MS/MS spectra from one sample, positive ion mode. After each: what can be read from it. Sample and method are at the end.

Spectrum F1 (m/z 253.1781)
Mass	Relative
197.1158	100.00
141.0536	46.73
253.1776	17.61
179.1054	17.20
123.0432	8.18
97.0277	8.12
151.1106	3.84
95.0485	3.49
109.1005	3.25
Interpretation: Likely formula C15H24O3 ([M+H]+, ion C15H25O3+). Elutes at 589 s.
Structure candidates for C15H24O3 [M+H]+, most likely first: 5,7-ditert-butyl-8-oxabicyclo[3.2.1]octane-3,6-dione, CC(C)(C)C1C(=O)C2(C(C)(C)C)CC(=O)CC1O2 9%; CC(C)(C)CC(=O)C=CC=CC(=O)OC(C)(C)C (in silico) 4%; something else 87%
Peaks: m/z 253.1776 precursor; m/z 197.1158 C11H17O3+ loss of C4H8; m/z 179.1054 C11H15O2+ loss of C4H10O; m/z 141.0536 C7H9O3+; m/z 123.0432 C7H7O2+; m/z 97.0277 C5H5O2+

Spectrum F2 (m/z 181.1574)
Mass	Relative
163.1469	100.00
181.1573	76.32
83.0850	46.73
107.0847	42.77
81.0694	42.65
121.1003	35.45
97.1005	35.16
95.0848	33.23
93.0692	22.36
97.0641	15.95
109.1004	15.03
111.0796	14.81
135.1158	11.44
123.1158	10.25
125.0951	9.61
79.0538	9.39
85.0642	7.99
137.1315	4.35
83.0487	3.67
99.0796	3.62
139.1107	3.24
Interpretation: Ion formula C12H21O+; adduct and structure open. Elutes at 590 s.
Peaks: m/z 181.1573 precursor; m/z 163.1469 C12H19+ loss of H2O; m/z 137.1315 C10H17+ loss of C2H4O; m/z 135.1158 C10H15+ loss of C2H6O; m/z 125.0951 C8H13O+ loss of C4H8; m/z 123.1158 C9H15+ loss of C3H6O; m/z 121.1003 C9H13+ loss of C3H8O; m/z 111.0796 C7H11O+ loss of C5H10; m/z 109.1004 C8H13+ loss of C4H8O; m/z 107.0847 C8H11+ loss of C4H10O; m/z 97.1005 C7H13+ loss of C5H8O; m/z 97.0641 C6H9O+ loss of C6H12; m/z 95.0848 C7H11+ loss of C5H10O; m/z 93.0692 C7H9+ loss of C5H12O; m/z 85.0642 C5H9O+ loss of C7H12; m/z 83.0850 C6H11+ loss of C6H10O; m/z 81.0694 C6H9+; m/z 79.0538 C6H7+

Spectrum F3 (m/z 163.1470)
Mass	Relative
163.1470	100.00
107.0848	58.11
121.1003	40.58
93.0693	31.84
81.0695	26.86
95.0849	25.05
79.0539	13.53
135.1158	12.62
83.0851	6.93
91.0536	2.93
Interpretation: Ion formula C12H19+; adduct and structure open. May be an in-source fragment. May be an in-source fragment of F2. Elutes at 590 s.
Peaks: m/z 163.1470 precursor; m/z 135.1158 C10H15+ loss of C2H4; m/z 121.1003 C9H13+ loss of C3H6; m/z 107.0848 C8H11+ loss of C4H8; m/z 95.0849 C7H11+ loss of C5H8; m/z 93.0693 C7H9+ loss of C5H10; m/z 91.0536 C7H7+ loss of C5H12; m/z 83.0851 C6H11+ loss of C6H8; m/z 81.0695 C6H9+ loss of C6H10; m/z 79.0539 C6H7+ loss of C6H12

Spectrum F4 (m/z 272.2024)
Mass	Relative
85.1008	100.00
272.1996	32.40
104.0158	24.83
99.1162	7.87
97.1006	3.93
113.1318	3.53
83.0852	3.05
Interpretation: Likely formula C15H29NOS ([M+H]+, ion C15H30NOS+). Elutes at 590 s.
Peaks: m/z 272.1996 precursor; m/z 104.0158 C3H6NOS+; m/z 99.1162 C7H15+; m/z 85.1008 C6H13+

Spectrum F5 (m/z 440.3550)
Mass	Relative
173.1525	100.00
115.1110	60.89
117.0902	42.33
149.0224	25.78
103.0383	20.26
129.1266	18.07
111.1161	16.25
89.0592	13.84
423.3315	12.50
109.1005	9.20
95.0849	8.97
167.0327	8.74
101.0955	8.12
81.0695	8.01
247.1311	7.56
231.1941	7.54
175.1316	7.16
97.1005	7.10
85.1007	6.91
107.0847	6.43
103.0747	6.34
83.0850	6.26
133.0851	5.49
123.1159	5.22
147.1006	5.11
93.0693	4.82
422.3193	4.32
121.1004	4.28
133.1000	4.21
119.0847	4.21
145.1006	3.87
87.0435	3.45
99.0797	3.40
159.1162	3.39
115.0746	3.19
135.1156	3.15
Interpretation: Likely formula C22H46O7 ([M+NH4]+, ion C22H50NO7+). Class: Organooxygen compounds. Elutes at 592 s.
Structure candidates for C22H46O7 [M+NH4]+, most likely first: CCCCOCC(C)OCC(C)OCC(C)OCC(C)OCC(C)OCC(C)O 24%; CCCCOC(C)COC(C)COC(C)COC(C)COC(C)COC(C)CO 7%; something else 69%
Peaks: m/z 231.1941 C13H27O3+; m/z 175.1316 C9H19O3+; m/z 173.1525 C10H21O2+; m/z 147.1006 C7H15O3+; m/z 133.1000 C10H13+; m/z 133.0851 C6H13O3+; m/z 129.1266 C8H17O+; m/z 123.1159 C9H15+; m/z 121.1004 C9H13+; m/z 119.0847 C9H11+; m/z 117.0902 C6H13O2+; m/z 115.1110 C7H15O+; m/z 111.1161 C8H15+; m/z 109.1005 C8H13+; m/z 107.0847 C8H11+; m/z 103.0747 C5H11O2+; m/z 103.0383 C4H7O3+; m/z 101.0955 C6H13O+; m/z 97.1005 C7H13+; m/z 95.0849 C7H11+; m/z 93.0693 C7H9+; m/z 89.0592 C4H9O2+; m/z 85.1007 C6H13+; m/z 83.0850 C6H11+; m/z 81.0695 C6H9+

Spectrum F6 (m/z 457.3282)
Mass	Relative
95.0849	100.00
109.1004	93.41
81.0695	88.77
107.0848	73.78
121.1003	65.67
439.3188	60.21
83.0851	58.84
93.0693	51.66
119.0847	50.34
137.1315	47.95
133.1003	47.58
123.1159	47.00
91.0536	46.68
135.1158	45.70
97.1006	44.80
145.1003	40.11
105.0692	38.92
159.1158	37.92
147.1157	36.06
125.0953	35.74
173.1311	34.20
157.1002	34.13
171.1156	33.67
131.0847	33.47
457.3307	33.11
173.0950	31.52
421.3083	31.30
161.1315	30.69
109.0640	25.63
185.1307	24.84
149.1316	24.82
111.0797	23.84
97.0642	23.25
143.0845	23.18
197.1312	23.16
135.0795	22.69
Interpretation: Ion formula C29H45O4+; adduct and structure open. Elutes at 593 s.
Peaks: m/z 457.3307 precursor; m/z 439.3188 C29H43O3+ loss of H2O; m/z 421.3083 C29H41O2+ loss of 2 H2O; m/z 197.1312 C15H17+; m/z 185.1307 C14H17+; m/z 173.1311 C13H17+; m/z 173.0950 C12H13O+; m/z 171.1156 C13H15+; m/z 161.1315 C12H17+; m/z 159.1158 C12H15+; m/z 157.1002 C12H13+; m/z 149.1316 C11H17+; m/z 147.1157 C11H15+; m/z 145.1003 C11H13+; m/z 143.0845 C11H11+; m/z 137.1315 C10H17+; m/z 135.1158 C10H15+; m/z 135.0795 C9H11O+; m/z 133.1003 C10H13+; m/z 131.0847 C10H11+; m/z 125.0953 C8H13O+; m/z 123.1159 C9H15+; m/z 121.1003 C9H13+; m/z 119.0847 C9H11+; m/z 111.0797 C7H11O+; m/z 109.1004 C8H13+; m/z 109.0640 C7H9O+; m/z 107.0848 C8H11+; m/z 105.0692 C8H9+; m/z 97.1006 C7H13+; m/z 97.0642 C6H9O+; m/z 95.0849 C7H11+; m/z 93.0693 C7H9+; m/z 91.0536 C7H7+; m/z 83.0851 C6H11+; m/z 81.0695 C6H9+

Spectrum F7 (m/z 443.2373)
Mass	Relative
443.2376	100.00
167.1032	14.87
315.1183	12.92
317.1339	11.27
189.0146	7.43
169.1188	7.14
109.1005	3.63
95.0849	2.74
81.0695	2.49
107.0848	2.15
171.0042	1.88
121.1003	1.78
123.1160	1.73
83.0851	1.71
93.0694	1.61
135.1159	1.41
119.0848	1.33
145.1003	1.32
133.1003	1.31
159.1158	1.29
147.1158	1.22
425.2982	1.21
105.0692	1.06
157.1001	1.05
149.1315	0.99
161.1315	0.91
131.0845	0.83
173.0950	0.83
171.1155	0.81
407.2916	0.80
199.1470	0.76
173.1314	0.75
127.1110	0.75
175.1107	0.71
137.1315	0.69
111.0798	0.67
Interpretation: Likely formula C24H36O6 ([M+Na]+, ion C24H36NaO6+). Elutes at 594 s.
Peaks: m/z 443.2376 precursor; m/z 317.1339 C16H22NaO5+; m/z 315.1183 C16H20NaO5+; m/z 199.1470 C15H19+; m/z 189.0146 C8H6NaO4+; m/z 175.1107 C12H15O+; m/z 173.1314 C13H17+; m/z 173.0950 C12H13O+; m/z 171.1155 C13H15+; m/z 169.1188 C8H18NaO2+; m/z 167.1032 C8H16NaO2+; m/z 161.1315 C12H17+; m/z 159.1158 C12H15+; m/z 157.1001 C12H13+; m/z 149.1315 C11H17+; m/z 147.1158 C11H15+; m/z 145.1003 C11H13+; m/z 137.1315 C10H17+; m/z 135.1159 C10H15+; m/z 133.1003 C10H13+; m/z 131.0845 C10H11+; m/z 127.1110 C8H15O+; m/z 123.1160 C9H15+; m/z 121.1003 C9H13+; m/z 119.0848 C9H11+; m/z 111.0798 C7H11O+; m/z 109.1005 C8H13+; m/z 107.0848 C8H11+; m/z 105.0692 C8H9+; m/z 95.0849 C7H11+; m/z 93.0694 C7H9+; m/z 83.0851 C6H11+; m/z 81.0695 C6H9+

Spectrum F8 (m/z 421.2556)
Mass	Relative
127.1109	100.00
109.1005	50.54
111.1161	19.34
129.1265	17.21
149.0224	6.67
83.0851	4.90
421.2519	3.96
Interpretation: Ion formula C24H37O6+; adduct and structure open. Elutes at 594 s.
Peaks: m/z 421.2519 precursor; m/z 149.0224 C8H5O3+; m/z 129.1265 C8H17O+; m/z 127.1109 C8H15O+; m/z 111.1161 C8H15+; m/z 109.1005 C8H13+; m/z 83.0851 C6H11+

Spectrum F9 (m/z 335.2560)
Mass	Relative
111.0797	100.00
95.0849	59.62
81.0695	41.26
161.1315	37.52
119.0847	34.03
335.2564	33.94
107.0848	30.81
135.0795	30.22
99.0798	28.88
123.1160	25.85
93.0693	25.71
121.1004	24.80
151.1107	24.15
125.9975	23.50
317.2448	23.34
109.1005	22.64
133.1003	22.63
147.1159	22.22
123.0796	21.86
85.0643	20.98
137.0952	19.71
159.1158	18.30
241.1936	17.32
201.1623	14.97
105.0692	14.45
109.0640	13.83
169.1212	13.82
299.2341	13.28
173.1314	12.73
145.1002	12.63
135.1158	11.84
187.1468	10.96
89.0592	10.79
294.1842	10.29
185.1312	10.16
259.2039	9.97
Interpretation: Level 3: related to the [M+H]+ ion of Dihydrotestosterone, CC12CCC3C(CCC4CC(=O)CCC43C)C1CCC2O, with +C2H4O (+44.0262 Da). (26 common, 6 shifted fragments) So [M+H]+ of C21H34O3. Treat the relationship as a lead only. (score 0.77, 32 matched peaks). Elutes at 597 s.
Peaks: m/z 335.2564 precursor; m/z 317.2448 C21H33O2+ loss of H2O; m/z 299.2341 C21H31O+ loss of 2 H2O; m/z 259.2039 C18H27O+ loss of C3H8O2; m/z 201.1623 C15H21+; m/z 187.1468 C14H19+; m/z 173.1314 C13H17+; m/z 161.1315 C12H17+; m/z 159.1158 C12H15+; m/z 151.1107 C10H15O+; m/z 147.1159 C11H15+; m/z 145.1002 C11H13+; m/z 137.0952 C9H13O+; m/z 135.1158 C10H15+; m/z 135.0795 C9H11O+; m/z 133.1003 C10H13+; m/z 123.1160 C9H15+; m/z 123.0796 C8H11O+; m/z 121.1004 C9H13+; m/z 119.0847 C9H11+; m/z 111.0797 C7H11O+; m/z 109.1005 C8H13+; m/z 107.0848 C8H11+; m/z 105.0692 C8H9+; m/z 99.0798 C6H11O+; m/z 95.0849 C7H11+; m/z 93.0693 C7H9+; m/z 85.0643 C5H9O+; m/z 81.0695 C6H9+

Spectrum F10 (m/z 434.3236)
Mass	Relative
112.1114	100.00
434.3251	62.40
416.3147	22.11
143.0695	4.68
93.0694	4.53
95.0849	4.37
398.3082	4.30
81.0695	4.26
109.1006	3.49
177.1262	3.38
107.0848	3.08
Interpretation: Ion formula C26H44NO4+; adduct and structure open. Elutes at 597 s.
Peaks: m/z 434.3251 precursor; m/z 143.0695 C7H11O3+; m/z 112.1114 C7H14N+; m/z 95.0849 C7H11+; m/z 93.0694 C7H9+; m/z 81.0695 C6H9+

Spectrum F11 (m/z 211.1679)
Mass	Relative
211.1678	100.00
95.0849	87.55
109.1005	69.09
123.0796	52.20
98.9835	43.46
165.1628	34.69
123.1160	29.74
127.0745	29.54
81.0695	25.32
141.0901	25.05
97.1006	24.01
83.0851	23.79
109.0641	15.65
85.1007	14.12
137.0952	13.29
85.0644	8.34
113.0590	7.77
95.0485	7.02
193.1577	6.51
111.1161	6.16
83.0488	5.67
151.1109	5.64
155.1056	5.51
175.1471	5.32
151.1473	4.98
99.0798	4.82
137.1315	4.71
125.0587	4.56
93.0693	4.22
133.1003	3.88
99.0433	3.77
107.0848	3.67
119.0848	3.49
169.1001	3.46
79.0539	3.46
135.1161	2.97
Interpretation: Likely formula C13H22O2 ([M+H]+, ion C13H23O2+). Elutes at 598 s.
Peaks: m/z 211.1678 precursor; m/z 193.1577 C13H21O+ loss of H2O; m/z 175.1471 C13H19+ loss of 2 H2O; m/z 165.1628 C12H21+ loss of CH2O2; m/z 155.1056 C9H15O2+ loss of C4H8; m/z 151.1473 C11H19+ loss of C2H4O2; m/z 151.1109 C10H15O+ loss of C3H8O; m/z 141.0901 C8H13O2+ loss of C5H10; m/z 137.1315 C10H17+ loss of C3H6O2; m/z 137.0952 C9H13O+ loss of C4H10O; m/z 133.1003 C10H13+ loss of C3H10O2; m/z 127.0745 C7H11O2+ loss of C6H12; m/z 125.0587 C7H9O2+ loss of C6H14; m/z 123.1160 C9H15+ loss of C4H8O2; m/z 123.0796 C8H11O+ loss of C5H12O; m/z 113.0590 C6H9O2+ loss of C7H14; m/z 111.1161 C8H15+; m/z 109.1005 C8H13+; m/z 109.0641 C7H9O+; m/z 107.0848 C8H11+; m/z 99.0798 C6H11O+; m/z 99.0433 C5H7O2+; m/z 97.1006 C7H13+; m/z 95.0849 C7H11+; m/z 95.0485 C6H7O+; m/z 93.0693 C7H9+; m/z 85.1007 C6H13+; m/z 85.0644 C5H9O+; m/z 83.0851 C6H11+; m/z 83.0488 C5H7O+; m/z 81.0695 C6H9+

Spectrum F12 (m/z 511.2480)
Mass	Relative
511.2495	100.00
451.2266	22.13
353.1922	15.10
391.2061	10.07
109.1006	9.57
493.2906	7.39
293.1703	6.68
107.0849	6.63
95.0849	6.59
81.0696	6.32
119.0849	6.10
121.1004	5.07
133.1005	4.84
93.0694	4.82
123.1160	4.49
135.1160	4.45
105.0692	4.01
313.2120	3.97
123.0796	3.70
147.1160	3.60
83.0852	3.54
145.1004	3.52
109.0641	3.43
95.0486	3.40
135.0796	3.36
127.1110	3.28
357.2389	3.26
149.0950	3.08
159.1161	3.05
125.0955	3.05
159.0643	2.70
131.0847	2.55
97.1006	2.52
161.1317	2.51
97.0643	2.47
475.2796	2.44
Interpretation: Likely formula C24H40O10 ([M+Na]+, ion C24H40NaO10+). Elutes at 598 s.
Peaks: m/z 511.2495 precursor; m/z 451.2266 C22H36NaO8+ loss of C2H4O2; m/z 391.2061 C20H32NaO6+; m/z 313.2120 C19H30NaO2+; m/z 293.1703 C15H26NaO4+; m/z 161.1317 C12H17+; m/z 159.1161 C12H15+; m/z 159.0643 C7H11O4+; m/z 149.0950 C10H13O+; m/z 147.1160 C11H15+; m/z 145.1004 C11H13+; m/z 135.1160 C10H15+; m/z 135.0796 C9H11O+; m/z 133.1005 C10H13+; m/z 131.0847 C10H11+; m/z 127.1110 C8H15O+; m/z 125.0955 C8H13O+; m/z 123.1160 C9H15+; m/z 123.0796 C8H11O+; m/z 121.1004 C9H13+; m/z 119.0849 C9H11+; m/z 109.1006 C8H13+; m/z 109.0641 C7H9O+; m/z 107.0849 C8H11+; m/z 105.0692 C8H9+; m/z 97.1006 C7H13+; m/z 97.0643 C6H9O+; m/z 95.0849 C7H11+; m/z 95.0486 C6H7O+; m/z 93.0694 C7H9+; m/z 83.0852 C6H11+; m/z 81.0696 C6H9+

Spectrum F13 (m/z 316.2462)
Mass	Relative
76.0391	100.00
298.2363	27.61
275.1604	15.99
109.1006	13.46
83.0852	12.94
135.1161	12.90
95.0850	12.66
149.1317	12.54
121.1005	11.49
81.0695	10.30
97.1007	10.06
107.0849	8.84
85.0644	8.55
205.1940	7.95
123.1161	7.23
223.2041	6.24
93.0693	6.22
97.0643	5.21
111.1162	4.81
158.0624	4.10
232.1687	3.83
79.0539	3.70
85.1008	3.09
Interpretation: Level 3: related to the [M+H]+ ion of 3-hydroxytetradecanoyl glycine, CCCCCCCCCCCC(O)CC(=O)NCC(=O)O, with +CH2 (+14.0157 Da). 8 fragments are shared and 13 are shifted. Formula C17H33NO4, [M+H]+. Reads as one more CH2 (methylated form or homolog). Treat the relationship as a lead only. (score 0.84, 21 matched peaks). Elutes at 599 s.
Peaks: m/z 298.2363 C17H32NO3+ loss of H2O; m/z 223.2041 C15H27O+ loss of C2H7NO3; m/z 205.1940 C15H25+; m/z 149.1317 C11H17+; m/z 135.1161 C10H15+; m/z 123.1161 C9H15+; m/z 121.1005 C9H13+; m/z 111.1162 C8H15+; m/z 109.1006 C8H13+; m/z 107.0849 C8H11+; m/z 97.1007 C7H13+; m/z 97.0643 C6H9O+; m/z 95.0850 C7H11+; m/z 93.0693 C7H9+; m/z 85.1008 C6H13+; m/z 85.0644 C5H9O+; m/z 83.0852 C6H11+; m/z 81.0695 C6H9+; m/z 79.0539 C6H7+; m/z 76.0391 C2H6NO2+

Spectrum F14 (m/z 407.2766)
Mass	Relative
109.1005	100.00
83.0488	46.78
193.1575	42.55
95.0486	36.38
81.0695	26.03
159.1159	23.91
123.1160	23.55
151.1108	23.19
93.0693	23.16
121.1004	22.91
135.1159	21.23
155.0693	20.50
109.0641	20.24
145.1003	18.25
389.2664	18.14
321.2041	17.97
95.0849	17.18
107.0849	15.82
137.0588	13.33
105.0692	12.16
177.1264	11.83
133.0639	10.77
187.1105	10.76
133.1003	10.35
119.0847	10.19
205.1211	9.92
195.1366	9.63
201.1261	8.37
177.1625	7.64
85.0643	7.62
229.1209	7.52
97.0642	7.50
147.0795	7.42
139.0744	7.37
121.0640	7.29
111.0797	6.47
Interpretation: Ion formula C24H39O5+; adduct and structure open. Elutes at 603 s.
Peaks: m/z 389.2664 C24H37O4+ loss of H2O; m/z 321.2041 C19H29O4+ loss of C5H10O; m/z 205.1211 C13H17O2+; m/z 201.1261 C14H17O+; m/z 195.1366 C12H19O2+; m/z 193.1575 C13H21O+; m/z 187.1105 C13H15O+; m/z 177.1625 C13H21+; m/z 177.1264 C12H17O+; m/z 159.1159 C12H15+; m/z 155.0693 C8H11O3+; m/z 151.1108 C10H15O+; m/z 147.0795 C10H11O+; m/z 145.1003 C11H13+; m/z 139.0744 C8H11O2+; m/z 137.0588 C8H9O2+; m/z 135.1159 C10H15+; m/z 133.1003 C10H13+; m/z 133.0639 C9H9O+; m/z 123.1160 C9H15+; m/z 121.1004 C9H13+; m/z 121.0640 C8H9O+; m/z 119.0847 C9H11+; m/z 111.0797 C7H11O+; m/z 109.1005 C8H13+; m/z 109.0641 C7H9O+; m/z 107.0849 C8H11+; m/z 105.0692 C8H9+; m/z 97.0642 C6H9O+; m/z 95.0849 C7H11+; m/z 95.0486 C6H7O+; m/z 93.0693 C7H9+; m/z 85.0643 C5H9O+; m/z 83.0488 C5H7O+; m/z 81.0695 C6H9+

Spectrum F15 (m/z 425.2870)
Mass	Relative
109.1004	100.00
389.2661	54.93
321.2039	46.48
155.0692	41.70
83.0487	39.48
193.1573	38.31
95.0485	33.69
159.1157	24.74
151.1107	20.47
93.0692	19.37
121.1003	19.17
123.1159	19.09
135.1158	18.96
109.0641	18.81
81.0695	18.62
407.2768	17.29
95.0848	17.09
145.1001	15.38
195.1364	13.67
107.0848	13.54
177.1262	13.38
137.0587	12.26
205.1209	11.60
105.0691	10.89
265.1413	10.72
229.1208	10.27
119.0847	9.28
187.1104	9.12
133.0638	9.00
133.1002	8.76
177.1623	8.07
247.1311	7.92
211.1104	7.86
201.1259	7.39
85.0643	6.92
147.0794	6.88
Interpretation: Ion formula C24H41O6+; adduct and structure open. Elutes at 604 s.
Peaks: m/z 407.2768 C24H39O5+ loss of H2O; m/z 389.2661 C24H37O4+ loss of 2 H2O; m/z 321.2039 C19H29O4+; m/z 265.1413 C15H21O4+; m/z 229.1208 C15H17O2+; m/z 211.1104 C15H15O+; m/z 205.1209 C13H17O2+; m/z 201.1259 C14H17O+; m/z 195.1364 C12H19O2+; m/z 193.1573 C13H21O+; m/z 187.1104 C13H15O+; m/z 177.1623 C13H21+; m/z 177.1262 C12H17O+; m/z 159.1157 C12H15+; m/z 155.0692 C8H11O3+; m/z 151.1107 C10H15O+; m/z 147.0794 C10H11O+; m/z 145.1001 C11H13+; m/z 137.0587 C8H9O2+; m/z 135.1158 C10H15+; m/z 133.1002 C10H13+; m/z 133.0638 C9H9O+; m/z 123.1159 C9H15+; m/z 121.1003 C9H13+; m/z 119.0847 C9H11+; m/z 109.1004 C8H13+; m/z 109.0641 C7H9O+; m/z 107.0848 C8H11+; m/z 105.0691 C8H9+; m/z 95.0848 C7H11+; m/z 95.0485 C6H7O+; m/z 93.0692 C7H9+; m/z 85.0643 C5H9O+; m/z 83.0487 C5H7O+; m/z 81.0695 C6H9+

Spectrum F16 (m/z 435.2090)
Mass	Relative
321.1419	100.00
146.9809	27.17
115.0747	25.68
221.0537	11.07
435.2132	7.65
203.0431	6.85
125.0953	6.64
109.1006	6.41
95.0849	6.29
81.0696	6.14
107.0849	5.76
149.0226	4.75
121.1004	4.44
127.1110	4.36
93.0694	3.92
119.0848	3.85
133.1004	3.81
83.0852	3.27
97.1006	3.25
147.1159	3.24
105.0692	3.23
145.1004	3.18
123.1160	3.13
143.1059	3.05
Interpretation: Likely formula C18H37O8P ([M+Na]+, ion C18H37NaO8P+). Elutes at 604 s.
Structure candidates for C18H37O8P [M+Na]+, most likely first: bis(2-butoxyethyl) 2-(4-oxobutoxy)ethyl phosphate, CCCCOCCOP(=O)(OCCOCCCC)OCCOCCCC=O 11%; CCCCOCCOP(=O)(OCCOCCCC)OCCOC(=O)CCC (in silico) 8%; CCCCOCCOP(=O)(OCCOCCCC)OCCOC(=O)C(C)C (in silico) 3%; something else 78%
Peaks: m/z 435.2132 precursor; m/z 321.1419 C12H27NaO6P+; m/z 221.0537 C6H15NaO5P+; m/z 203.0431 C6H13NaO4P+; m/z 149.0226 C8H5O3+; m/z 146.9809 C2H5NaO4P+; m/z 127.1110 C8H15O+; m/z 125.0953 C8H13O+; m/z 121.1004 C9H13+; m/z 115.0747 C6H11O2+; m/z 109.1006 C8H13+; m/z 107.0849 C8H11+; m/z 95.0849 C7H11+; m/z 81.0696 C6H9+

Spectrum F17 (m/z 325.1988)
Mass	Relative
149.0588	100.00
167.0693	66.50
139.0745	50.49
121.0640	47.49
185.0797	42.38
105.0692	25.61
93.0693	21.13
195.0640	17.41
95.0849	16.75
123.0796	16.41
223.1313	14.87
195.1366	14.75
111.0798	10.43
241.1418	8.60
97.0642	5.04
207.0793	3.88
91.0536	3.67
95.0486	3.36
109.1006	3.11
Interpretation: Ion formula C18H29O5+; adduct and structure open. Elutes at 604 s.
Peaks: m/z 241.1418 C13H21O4+ loss of C5H8O; m/z 223.1313 C13H19O3+; m/z 195.1366 C12H19O2+; m/z 195.0640 C10H11O4+; m/z 185.0797 C9H13O4+; m/z 167.0693 C9H11O3+; m/z 149.0588 C9H9O2+; m/z 139.0745 C8H11O2+; m/z 123.0796 C8H11O+; m/z 121.0640 C8H9O+; m/z 111.0798 C7H11O+; m/z 105.0692 C8H9+; m/z 97.0642 C6H9O+; m/z 95.0849 C7H11+; m/z 93.0693 C7H9+

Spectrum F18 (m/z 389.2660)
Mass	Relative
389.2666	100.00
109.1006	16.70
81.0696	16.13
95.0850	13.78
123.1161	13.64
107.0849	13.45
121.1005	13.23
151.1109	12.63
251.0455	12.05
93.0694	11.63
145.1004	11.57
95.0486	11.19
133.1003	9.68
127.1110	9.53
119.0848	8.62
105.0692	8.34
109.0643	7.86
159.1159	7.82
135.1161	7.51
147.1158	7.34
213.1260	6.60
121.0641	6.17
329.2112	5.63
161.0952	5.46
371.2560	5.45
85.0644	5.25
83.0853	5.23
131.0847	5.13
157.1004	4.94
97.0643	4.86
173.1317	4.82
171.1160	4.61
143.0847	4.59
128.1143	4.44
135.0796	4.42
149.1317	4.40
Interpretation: Ion formula C24H37O4+; adduct and structure open. Co-elutes with F14, which gives this ion as a fragment: possibly formed in the source. Elutes at 605 s.
Peaks: m/z 389.2666 precursor; m/z 371.2560 C24H35O3+ loss of H2O; m/z 213.1260 C15H17O+; m/z 173.1317 C13H17+; m/z 171.1160 C13H15+; m/z 161.0952 C11H13O+; m/z 159.1159 C12H15+; m/z 157.1004 C12H13+; m/z 151.1109 C10H15O+; m/z 149.1317 C11H17+; m/z 147.1158 C11H15+; m/z 145.1004 C11H13+; m/z 143.0847 C11H11+; m/z 135.1161 C10H15+; m/z 135.0796 C9H11O+; m/z 133.1003 C10H13+; m/z 131.0847 C10H11+; m/z 127.1110 C8H15O+; m/z 123.1161 C9H15+; m/z 121.1005 C9H13+; m/z 121.0641 C8H9O+; m/z 119.0848 C9H11+; m/z 109.1006 C8H13+; m/z 109.0643 C7H9O+; m/z 107.0849 C8H11+; m/z 105.0692 C8H9+; m/z 97.0643 C6H9O+; m/z 95.0850 C7H11+; m/z 95.0486 C6H7O+; m/z 93.0694 C7H9+; m/z 85.0644 C5H9O+; m/z 83.0853 C6H11+; m/z 81.0696 C6H9+

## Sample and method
Source given for the study: environmental samples
MS platform: Q Exactive
Preparation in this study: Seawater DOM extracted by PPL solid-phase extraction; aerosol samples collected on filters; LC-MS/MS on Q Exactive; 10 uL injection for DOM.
This injection: bloom: 2; time: time point A; material: sea spray aerosol; setting: BEAST 2018 mesocosm experiment
Dataset: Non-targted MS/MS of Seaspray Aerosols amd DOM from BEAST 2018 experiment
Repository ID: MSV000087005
